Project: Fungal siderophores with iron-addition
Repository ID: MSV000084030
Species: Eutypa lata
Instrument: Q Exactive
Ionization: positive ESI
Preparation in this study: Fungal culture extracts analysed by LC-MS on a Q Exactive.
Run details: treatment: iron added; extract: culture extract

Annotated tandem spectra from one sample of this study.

{"title": 1, "parentMz": 727.3867, "charge": "1+", "rtS": 127, "ions": [[113.0597, 100, "C6H9O2+"], [727.3863, 49, "C33H55N6O12+ (precursor)"], [86.0602, 31, "C4H8NO+"], [95.0492, 21, "C6H7O+"], [85.0650, 16, "C5H9O+"], [131.0816, 14, "C5H11N2O2+"], [114.0552, 12, "C5H8NO2+"], [243.1326, 11, "C9H17N5O3+•"], [96.0444, 9, "C5H6NO+"], [355.1934, 8, "C11H27N6O7+"], [85.0761, 7, "C4H9N2+"], [225.1230, 5, "C11H17N2O3+"], [615.3333, 5]]}
Assignment: [M+H]+ of C33H54N6O12. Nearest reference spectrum desferricoprogen B, C(CCN(O)C(=O)C=C(C)CCOC(=O)C(N)CCCN(O)C(=O)C=C(C)CCO)C1NC(=O)C(CCCN(O)C(=O)C=C(C)CCO)NC1=O; the fit is partial, so an isomer is as likely. Belongs to Carboxylic acids and derivatives.

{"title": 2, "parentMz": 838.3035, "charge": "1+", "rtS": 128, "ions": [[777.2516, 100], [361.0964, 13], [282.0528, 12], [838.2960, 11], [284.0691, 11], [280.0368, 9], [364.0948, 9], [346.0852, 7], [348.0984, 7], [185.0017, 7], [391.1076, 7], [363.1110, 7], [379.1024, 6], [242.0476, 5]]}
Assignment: Not annotated.

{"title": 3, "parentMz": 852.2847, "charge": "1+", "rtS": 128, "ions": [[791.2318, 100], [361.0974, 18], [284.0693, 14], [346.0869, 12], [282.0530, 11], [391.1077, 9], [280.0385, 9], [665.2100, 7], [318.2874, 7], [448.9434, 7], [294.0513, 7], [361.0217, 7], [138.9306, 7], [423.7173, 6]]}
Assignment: No annotation.

{"title": 4, "parentMz": 274.1286, "charge": "1+", "rtS": 130, "ions": [[113.0597, 100, "C6H9O2+"], [144.0656, 51, "C6H10NO3+"], [85.0649, 19, "C5H9O+"], [129.0546, 15, "C6H9O3+"], [95.0492, 13, "C6H7O+"], [130.0499, 13, "C5H8NO3+"]]}
Assignment: The ion is C12H20NO6+. Estimated probability 0.97.

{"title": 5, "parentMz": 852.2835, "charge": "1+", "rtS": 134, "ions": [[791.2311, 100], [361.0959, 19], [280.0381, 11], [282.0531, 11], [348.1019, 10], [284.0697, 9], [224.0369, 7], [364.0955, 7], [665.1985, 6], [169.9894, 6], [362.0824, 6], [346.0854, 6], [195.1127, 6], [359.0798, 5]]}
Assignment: No confident match or formula.

{"title": 6, "parentMz": 727.3895, "charge": "1+", "rtS": 136, "ions": [[113.0598, 100, "C6H9O2+ from *C(=O)C=C(C)CCO"], [727.3864, 44, "C33H55N6O12+ (precursor)"], [86.0602, 28, "C4H8NO+"], [95.0491, 22, "C6H7O+"], [85.0651, 15, "C5H9O+ from *C=C(C)CCO"], [243.1348, 13], [131.0820, 11, "C5H11N2O2+"], [114.0552, 11, "C5H8NO2+"], [96.0443, 8, "C5H6NO+"], [85.0761, 8, "C4H9N2+"], [355.1942, 7, "C11H27N6O7+"], [225.1246, 5], [465.2615, 5], [226.1201, 4]]}
Assignment: Putatively desferricoprogen B (C33H54N6O12, [M+H]+): CC(=CC(=O)N(O)CCCC(N)C(=O)OCCC(C)=CC(=O)N(O)CCCC1NC(=O)C(CCCN(O)C(=O)C=C(C)CCO)NC1=O)CCO. Class: Carboxylic acids and derivatives.

{"title": 7, "parentMz": 290.2332, "charge": "1+", "rtS": 144, "ions": [[145.1012, 100, "C11H13+"], [127.1118, 76, "C8H15O+"], [219.1746, 53, "C15H23O+ (loss of H9NO3)"], [237.1850, 50, "C15H25O2+ (loss of 2 H2O + NH3)"], [151.1119, 46, "C10H15O+"], [201.1637, 39, "C15H21+ (loss of H11NO4)"], [119.0857, 30, "C9H11+"], [147.1169, 18, "C11H15+"], [109.1012, 16, "C8H13+"], [143.1068, 16, "C8H15O2+"], [159.1170, 14, "C12H15+"], [105.0702, 12, "C8H9+"], [230.1743, 10, "C12H24NO3+ (loss of C3H8O)"], [107.0855, 8, "C8H11+"]]}
Assignment: Ion C15H32NO4+, likely [M+NH4]+ of C15H28O4; structure open. Estimated probability 0.93.

{"title": 8, "parentMz": 290.2332, "charge": "1+", "rtS": 161, "ions": [[145.1013, 100, "C11H13+"], [127.1118, 90, "C8H15O+"], [212.2009, 75, "C13H26NO+ (loss of C2H6O3)"], [254.2118, 66, "C15H28NO2+ (loss of 2 H2O)"], [219.1745, 46, "C15H23O+ (loss of H9NO3)"], [201.1640, 38, "C15H21+ (loss of H11NO4)"], [119.0857, 27, "C9H11+"], [290.2346, 22, "C15H32NO4+ (precursor)"], [95.0856, 22, "C7H11+"], [109.1011, 20, "C8H13+"], [272.2222, 20, "C15H30NO3+ (loss of H2O)"], [81.0700, 15, "C6H9+"], [121.1013, 15, "C9H13+"], [177.1638, 15, "C13H21+"]]}
Assignment: Level 4: C15H32NO4+.

{"title": 9, "parentMz": 209.1174, "charge": "1+", "rtS": 161, "ions": [[167.1068, 100, "C10H15O2+ (loss of C2H2O)"], [151.0755, 59, "C9H11O2+ (loss of C3H6O)"], [149.0963, 56, "C10H13O+ (loss of C2H4O2)"], [107.0856, 48, "C8H11+"], [209.1172, 42, "C12H17O3+ (precursor)"], [109.0649, 36, "C7H9O+"], [191.1065, 26, "C12H15O2+ (loss of H2O)"], [163.1118, 25, "C11H15O+ (loss of CH2O2)"], [125.0961, 25, "C8H13O+ (loss of C4H4O2)"], [191.0699, 11], [123.0803, 10, "C8H11O+ (loss of C4H6O2)"], [133.0649, 8, "C9H9O+ (loss of C3H8O2)"], [85.0285, 8, "C4H5O2+"], [137.0598, 6, "C8H9O2+ (loss of C4H8O)"]]}
Assignment: The ion is C12H17O3+. Estimated probability 1.00.

{"title": 10, "parentMz": 432.2388, "charge": "1+", "rtS": 162, "ions": [[105.0700, 100, "C8H9+"], [121.0649, 24, "C8H9O+"], [119.0857, 14, "C9H11+"], [147.0652, 6, "C6H11O4+"], [387.1808, 4, "C22H27O6+ (loss of C2H7N)"]]}
Assignment: Ion C24H34NO6+, likely [M+NH4]+ of C24H30O6; structure open. Estimated probability 0.96.

{"title": 11, "parentMz": 392.3016, "charge": "1+", "rtS": 166, "ions": [[338.2690, 100, "C20H36NO3+ (loss of 3 H2O)"], [356.2800, 84, "C20H38NO4+ (loss of 2 H2O)"], [320.2583, 59, "C20H34NO2+ (loss of H8O4)"], [278.2471, 28, "C18H32NO+"], [95.0855, 20, "C7H11+"], [374.2910, 20, "C20H40NO5+ (loss of H2O)"], [149.0236, 15], [81.0701, 12, "C6H9+"], [150.0266, 12], [109.1013, 11, "C8H13+"], [107.0853, 11, "C8H11+"], [121.1012, 10, "C9H13+"], [296.2558, 9], [133.1013, 8, "C10H13+"]]}
Assignment: The ion is C20H42NO6+. Estimated probability 0.99.

{"title": 12, "parentMz": 474.3285, "charge": "1+", "rtS": 167, "ions": [[89.0598, 100, "C4H9O2+"], [133.0860, 54, "C6H13O3+"], [103.0756, 17, "C5H11O2+"], [147.1017, 14, "C7H15O3+"], [177.1125, 10, "C8H17O4+"], [457.3033, 7], [191.1275, 7, "C9H19O4+"], [145.0849, 5], [87.0442, 4, "C4H7O2+"], [182.9413, 4]]}
Assignment: Ion C21H48NO10+, likely [M+NH4]+ of C21H44O10; structure open. Class: Organooxygen compounds. Estimated probability 0.98.
Structure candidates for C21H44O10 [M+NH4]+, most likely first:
CCOCCOCCOCCOCCOCCOCCOCCOCCOCCOC, p=12%
none of these, p=88%

{"title": 13, "parentMz": 290.2326, "charge": "1+", "rtS": 169, "ions": [[237.1850, 100, "C15H25O2+ (loss of 2 H2O + NH3)"], [151.1119, 66, "C10H15O+"], [127.1117, 61, "C8H15O+"], [155.1066, 34, "C9H15O2+"], [145.1011, 25, "C11H13+"], [133.1012, 22, "C10H13+"], [143.1068, 17, "C8H15O2+"], [219.1750, 16, "C15H23O+ (loss of H9NO3)"], [290.2350, 14, "C15H32NO4+ (precursor)"], [109.1012, 12, "C8H13+"], [81.0700, 10, "C6H9+"], [201.1644, 10, "C15H21+ (loss of H11NO4)"], [93.0699, 10, "C7H9+"], [107.0856, 9, "C8H11+"]]}
Assignment: Ion C15H32NO4+, likely [M+NH4]+ of C15H28O4; structure open. Estimated probability 0.92.

{"title": 14, "parentMz": 237.1852, "charge": "1+", "rtS": 169, "ions": [[151.1118, 100, "C10H15O+ (loss of C5H10O)"], [127.1118, 80, "C8H15O+"], [133.1012, 49, "C10H13+"], [145.1013, 33], [155.1067, 32, "C9H15O2+ (loss of C6H10)"], [81.0701, 29, "C6H9+"], [107.0856, 25, "C8H11+"], [109.1013, 23, "C8H13+"], [109.0649, 20, "C7H9O+"], [237.1846, 20, "C15H25O2+ (precursor)"], [201.1638, 20, "C15H21+ (loss of 2 H2O)"], [105.0700, 18, "C8H9+"], [161.1326, 17, "C12H17+ (loss of C3H8O2)"], [159.1170, 17, "C12H15+ (loss of C3H10O2)"]]}
Assignment: The ion is C15H25O2+. Estimated probability 1.00. Possibly an in-source product of 13.

{"title": 15, "parentMz": 175.0755, "charge": "1+", "rtS": 173, "ions": [[147.0804, 100, "C10H11O+ (loss of CO)"], [175.0753, 67, "C11H11O2+ (precursor)"], [91.0542, 54, "C7H7+ (loss of C4H4O2)"], [132.0569, 20, "C9H8O+•"], [117.0698, 16, "C9H9+ (loss of C2H2O2)"], [160.0519, 13, "C10H8O2+•"], [115.0542, 11, "C9H7+ (loss of C2H4O2)"], [119.0856, 10, "C9H11+ (loss of C2O2)"], [107.0491, 7, "C7H7O+ (loss of C4H4O)"]]}
Assignment: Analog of 4-Phenyl-3-buten-2-one (CC(=O)C=Cc1ccccc1); mass difference +27.9949, +CO. That gives C11H10O2 ([M+H]+). The formula is firmer than the structure.

{"title": 16, "parentMz": 488.3447, "charge": "1+", "rtS": 174, "ions": [[89.0597, 100, "C4H9O2+"], [133.0858, 48, "C6H13O3+"], [103.0753, 39, "C5H11O2+"], [147.1015, 38, "C7H15O3+"], [296.1913, 37], [295.1878, 25], [191.1277, 14, "C9H19O4+"], [101.0598, 13, "C5H9O2+"], [87.0441, 12, "C4H7O2+"], [177.1120, 7, "C8H17O4+"], [205.1433, 6, "C10H21O4+"], [161.1171, 5, "C8H17O3+"], [471.3167, 5, "C22H47O10+ (loss of NH3)"]]}
Assignment: Ion C22H50NO10+, likely [M+NH4]+ of C22H46O10; structure open. Class: Organooxygen compounds. Estimated probability 0.94.
Structure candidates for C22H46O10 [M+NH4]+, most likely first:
CCCOCCOCCOCCOCCOCCOCCOCCOCCOCCOC, p=28%
COCCOCCOCCOCCOCCOCCOCCOCCOCCOC(C)C, p=11%
none of these, p=61%

{"title": 17, "parentMz": 606.4053, "charge": "1+", "rtS": 176, "ions": [[89.0597, 100, "C4H9O2+"], [133.0858, 61, "C6H13O3+"], [177.1121, 16, "C8H17O4+"], [87.0442, 13, "C4H7O2+"], [147.1015, 9, "C7H15O3+"], [103.0753, 7, "C5H11O2+"], [191.1278, 6, "C9H19O4+"], [101.0597, 4, "C5H9O2+"]]}
Assignment: Ion C27H60NO13+, likely [M+NH4]+ of C27H56O13; structure open. Class: Organooxygen compounds. Estimated probability 0.99.

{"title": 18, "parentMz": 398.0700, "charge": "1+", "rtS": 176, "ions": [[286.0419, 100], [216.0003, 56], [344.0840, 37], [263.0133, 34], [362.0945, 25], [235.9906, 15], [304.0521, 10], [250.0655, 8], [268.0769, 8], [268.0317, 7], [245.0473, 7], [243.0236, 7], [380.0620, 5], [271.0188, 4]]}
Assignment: Not annotated.

{"title": 19, "parentMz": 193.0860, "charge": "1+", "rtS": 176, "ions": [[175.0754, 100, "C11H11O2+ (loss of H2O)"], [193.0859, 36, "C11H13O3+ (precursor)"], [147.0804, 23, "C10H11O+ (loss of CH2O2)"], [91.0543, 5, "C7H7+"]]}
Assignment: The ion is C11H13O3+. Estimated probability 1.00.

{"title": 20, "parentMz": 175.0754, "charge": "1+", "rtS": 178, "ions": [[147.0804, 100, "C10H11O+ (loss of CO)"], [175.0753, 78, "C11H11O2+ (precursor)"], [91.0543, 53, "C7H7+ (loss of C4H4O2)"], [132.0569, 20, "C9H8O+•"], [117.0699, 13, "C9H9+ (loss of C2H2O2)"], [115.0542, 12, "C9H7+ (loss of C2H4O2)"], [160.0520, 11, "C10H8O2+•"], [119.0855, 11, "C9H11+ (loss of C2O2)"], [107.0492, 8, "C7H7O+ (loss of C4H4O)"], [135.0802, 4]]}
Assignment: Level 3: related to the [M+H]+ ion of 4-Phenyl-3-buten-2-one, CC(=O)C=Cc1ccccc1, with +CO (+27.9949 Da). Likely C11H10O2, observed as [M+H]+. The formula is firmer than the structure. May be an in-source fragment of 19.
